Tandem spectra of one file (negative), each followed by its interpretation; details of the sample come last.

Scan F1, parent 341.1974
- major [15-100%]: 171.103 [C9H15O3-]; 84.022; 97.029 [C5H5O2-]
- minor [0-15%]: 99.045 [C5H7O2-]; 291.197; 119.087 [C9H11-]; 172.106; 211.135; 137.097; 135.082
ID: Likely formula C18H30O6 ([M-H]-, ion C18H29O6-). Estimated probability 0.95. CE 27.5.

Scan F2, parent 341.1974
- major [15-100%]: 171.103 [C9H15O3-]; 84.022; 97.029 [C5H5O2-]
- minor [0-15%]: 99.045 [C5H7O2-]; 291.197; 119.087 [C9H11-]; 172.106; 211.135; 137.097; 135.082
ID: Likely formula C18H30O6 ([M-H]-, ion C18H29O6-). Estimated probability 0.95. CE 27.5.

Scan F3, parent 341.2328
- major [15-100%]: 341.233 [C19H33O5- precursor]
- minor [0-15%]: 59.014 [C2H3O2-]; 171.103 [C9H15O3-]; 71.014 [C3H3O2-]; 89.024 [C3H5O3-]; 273.186 [C18H25O2- loss of CH8O3]; 291.196; 309.206; 73.029 [C3H5O2-]; 211.134 [C12H19O3-]
ID: Ion formula probably C19H33O5-. Estimated probability 0.65. CE 27.5.

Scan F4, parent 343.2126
- major [15-100%]: 343.213 [C18H31O6- precursor]; 211.134 [C12H19O3-]; 229.144 [C12H21O4-]
- minor [0-15%]: 171.103 [C9H15O3-]; 237.150 [C14H21O3-]; 95.050 [C6H7O-]; 325.202 [C18H29O5- loss of H2O]; 209.118 [C12H17O3-]; 57.034 [C3H5O-]; 183.139 [C11H19O2-]
ID: The ion is C18H31O6-. Estimated probability 1.00. CE 27.5.

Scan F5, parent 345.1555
- major [15-100%]: 345.155 [C16H25O8- precursor]; 59.014 [C2H3O2-]; 71.014 [C3H3O2-]; 101.025 [C4H5O3-]; 89.024 [C3H5O3-]; 85.030 [C4H5O2-]; 113.025 [C5H5O3-]; 73.030 [C3H5O2-]
- minor [0-15%]: 283.109; 119.035 [C4H7O4-]
ID: Likely formula C16H26O8 ([M-H]-, ion C16H25O8-). Estimated probability 0.99. CE 27.5.

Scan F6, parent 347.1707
- major [15-100%]: 347.171 [C16H27O8- precursor]; 59.014 [C2H3O2-]; 101.024 [C4H5O3-]; 71.014 [C3H3O2-]; 85.029 [C4H5O2-]
- minor [0-15%]: 73.029 [C3H5O2-]; 113.024 [C5H5O3-]; 83.014 [C4H3O2-]; 191.056 [C7H11O6-]; 89.024 [C3H5O3-]
ID: Likely formula C16H28O8 ([M-H]-, ion C16H27O8-). Estimated probability 0.95. CE 27.5.

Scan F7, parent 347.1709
- major [15-100%]: 347.171 [C16H27O8- precursor]; 59.014 [C2H3O2-]; 101.024 [C4H5O3-]; 71.014 [C3H3O2-]
- minor [0-15%]: 85.029 [C4H5O2-]; 73.029 [C3H5O2-]; 83.014 [C4H3O2-]; 113.024 [C5H5O3-]; 55.019 [C3H3O-]; 99.009 [C4H3O3-]
ID: Likely formula C16H28O8 ([M-H]-, ion C16H27O8-). Estimated probability 0.96. CE 27.5.

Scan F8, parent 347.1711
- major [15-100%]: 347.171 [C16H27O8- precursor]; 59.014 [C2H3O2-]; 71.014 [C3H3O2-]; 101.025 [C4H5O3-]; 89.024 [C3H5O3-]
- minor [0-15%]: 113.025 [C5H5O3-]; 85.030 [C4H5O2-]; 167.108 [C10H15O2-]; 73.030 [C3H5O2-]; 119.035 [C4H7O4-]
ID: Likely formula C16H28O8 ([M-H]-, ion C16H27O8-). Estimated probability 0.95. CE 27.5.

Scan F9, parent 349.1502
- major [15-100%]: 169.087 [C9H13O3-]; 95.087 [C7H11-]; 59.014 [C2H3O2-]; 71.014 [C3H3O2-]; 89.024 [C3H5O3-]
- minor [0-15%]: 349.150 [C15H25O9- precursor]; 101.024 [C4H5O3-]; 113.024 [C5H5O3-]; 119.035 [C4H7O4-]; 170.090
ID: The ion is C15H25O9-. Estimated probability 1.00. CE 27.5.

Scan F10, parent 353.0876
- major [15-100%]: 191.056 [C7H11O6-]; 135.045 [C8H7O2-]; 179.035 [C9H7O4-]; 173.045 [C7H9O5-]
- minor [0-15%]: 135.082; 353.087 [C16H17O9- precursor]; 85.029 [C4H5O2-]; 93.035 [C6H5O-]; 107.050 [C7H7O-]; 68.998
ID: Tentative: Chlorogenic Acid (C16H18O9, [M-H]-), O=C(C=Cc1ccc(O)c(O)c1)OC1CC(O)(C(=O)O)CC(O)C1O, or a close isomer. The spectrum does not separate it from Cryptochlorogenic acid (O=C(C=Cc1ccc(O)c(O)c1)OC1C(O)CC(O)(C(=O)O)CC1O). CE 27.5.

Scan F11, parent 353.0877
- major [15-100%]: 191.056 [C7H11O6-]
- minor [0-15%]: 85.030 [C4H5O2-]; 192.060; 93.035 [C6H5O-]; 161.025 [C9H5O3-]; 353.088 [C16H17O9- precursor]; 127.040 [C6H7O3-]; 87.009 [C3H3O3-]; 111.045
ID: Chlorogenic Acid, C16H18O9, [M-H]-, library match (level 2). SMILES O=C(C=Cc1ccc(O)c(O)c1)OC1CC(O)(C(=O)O)CC(O)C1O The spectrum does not separate it from 1-Caffeoylquinic acid (O=C(C=Cc1ccc(O)c(O)c1)OC1(C(=O)O)CC(O)C(O)C(O)C1). CE 27.5.

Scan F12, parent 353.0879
- major [15-100%]: 135.045 [C8H7O2-]; 135.082 [C9H11O-]; 191.056 [C7H11O6-]; 107.050 [C7H7O-]; 101.024 [C4H5O3-]; 167.071 [C9H11O3-]; 68.998 [C3HO2-]; 69.035 [C4H5O-]; 179.035 [C9H7O4-]; 187.076 [C12H11O2-]
ID: [M-H]- of C16H18O9: Chlorogenic Acid, O=C(C=Cc1ccc(O)c(O)c1)OC1CC(O)(C(=O)O)CC(O)C1O, or an isomer much like it. Estimated probability 0.93. CE 27.5.
Ranked candidates for C16H18O9 [M-H]-: Chlorogenic Acid, O=C(C=Cc1ccc(O)c(O)c1)OC1CC(O)(C(=O)O)CC(O)C1O: 0.44; Cryptochlorogenic acid, O=C(C=Cc1ccc(O)c(O)c1)OC1C(O)CC(O)(C(=O)O)CC1O: 0.12; 1-Caffeoylquinic acid, O=C(C=Cc1ccc(O)c(O)c1)OC1(C(=O)O)CC(O)C(O)C(O)C1: 0.07; O=C(C=Cc1cc(O)cc(O)c1)OC1CC(O)(C(=O)O)CC(O)C1O: 0.06; 3-O-caffeoyl-2-(2-propyl)-2-hydroxybutanedioic acid, CC(C)C(O)(C(=O)O)C(OC(=O)C=Cc1ccc(O)c(O)c1)C(=O)O: 0.05; other: 0.26

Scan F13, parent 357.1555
- major [15-100%]: 183.103 [C10H15O3-]
- minor [0-15%]: 357.156 [C17H25O8- precursor]; 184.106; 173.046 [C7H9O5-]; 165.092 [C10H13O2-]; 155.035; 111.045; 321.155; 93.035; 153.092
ID: Ion formula probably C17H25O8-. Estimated probability 0.78. CE 27.5.

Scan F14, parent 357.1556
- major [15-100%]: 183.103 [C10H15O3-]
- minor [0-15%]: 357.155 [C17H25O8- precursor]; 139.113 [C9H15O-]; 69.035 [C4H5O-]; 173.046 [C7H9O5-]; 184.106; 57.034 [C3H5O-]; 111.045 [C6H7O2-]; 93.035; 155.034
ID: Ion formula probably C17H25O8-. Estimated probability 0.78. CE 27.5.

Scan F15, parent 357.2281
- major [15-100%]: 241.145 [C13H21O4-]; 125.097 [C8H13O-]; 209.118 [C12H17O3-]; 83.014 [C4H3O2-]; 191.108 [C12H15O2-]; 226.121 [C12H18O4-•]; 81.035 [C5H5O-]; 163.113 [C11H15O-]; 223.134 [C13H19O3-]; 239.130 [C13H19O4-]
ID: Likely formula C19H34O6 ([M-H]-, ion C19H33O6-). Estimated probability 0.95. CE 27.5.

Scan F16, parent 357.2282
- major [15-100%]: 241.145 [C13H21O4-]; 125.097 [C8H13O-]; 209.118 [C12H17O3-]; 191.108 [C12H15O2-]; 83.014 [C4H3O2-]; 226.121 [C12H18O4-•]; 81.034 [C5H5O-]; 99.045 [C5H7O2-]; 163.113 [C11H15O-]; 83.050 [C5H7O-]
ID: Likely formula C19H34O6 ([M-H]-, ion C19H33O6-). Estimated probability 0.91. CE 27.5.

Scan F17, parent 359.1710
- major [15-100%]: 173.045 [C7H9O5-]; 93.035 [C6H5O-]; 185.118 [C10H17O3-]
- minor [0-15%]: 359.171 [C17H27O8- precursor]; 111.045 [C6H7O2-]; 137.024 [C7H5O3-]; 67.019 [C4H3O-]; 155.035 [C7H7O4-]; 174.049; 71.014
ID: Formula only (level 4): ion C17H27O8-; adduct uncertain. CE 27.5.

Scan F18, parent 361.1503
- major [15-100%]: 59.014 [C2H3O2-]; 361.150 [C16H25O9- precursor]; 89.024 [C3H5O3-]; 71.014 [C3H3O2-]; 101.024 [C4H5O3-]; 119.035 [C4H7O4-]; 113.025 [C5H5O3-]; 343.140 [C16H23O8- loss of H2O]
- minor [0-15%]: 331.140 [C15H23O8- loss of CH2O]; 85.030 [C4H5O2-]
ID: Likely formula C16H26O9 ([M-H]-, ion C16H25O9-). Estimated probability 0.99. CE 27.5.

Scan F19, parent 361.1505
- major [15-100%]: 59.014 [C2H3O2-]; 361.150 [C16H25O9- precursor]; 89.024 [C3H5O3-]; 71.014 [C3H3O2-]; 113.025 [C5H5O3-]; 101.024 [C4H5O3-]; 119.035 [C4H7O4-]; 140.072
- minor [0-15%]: 137.097 [C9H13O-]; 85.029 [C4H5O2-]
ID: Likely formula C16H26O9 ([M-H]-, ion C16H25O9-). Estimated probability 0.98. CE 27.5.

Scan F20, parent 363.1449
- major [15-100%]: 135.045 [C8H7O2-]; 179.035 [C9H7O4-]; 331.119 [C18H19O6- loss of CH4O]; 161.024 [C9H5O3-]; 69.035 [C4H5O-]
- minor [0-15%]: 133.030 [C8H5O2-]; 363.145 [C19H23O7- precursor]; 332.122; 134.038; 261.077 [C14H13O5-]
ID: Likely formula C19H24O7 ([M-H]-, ion C19H23O7-). Estimated probability 0.99. CE 27.5.
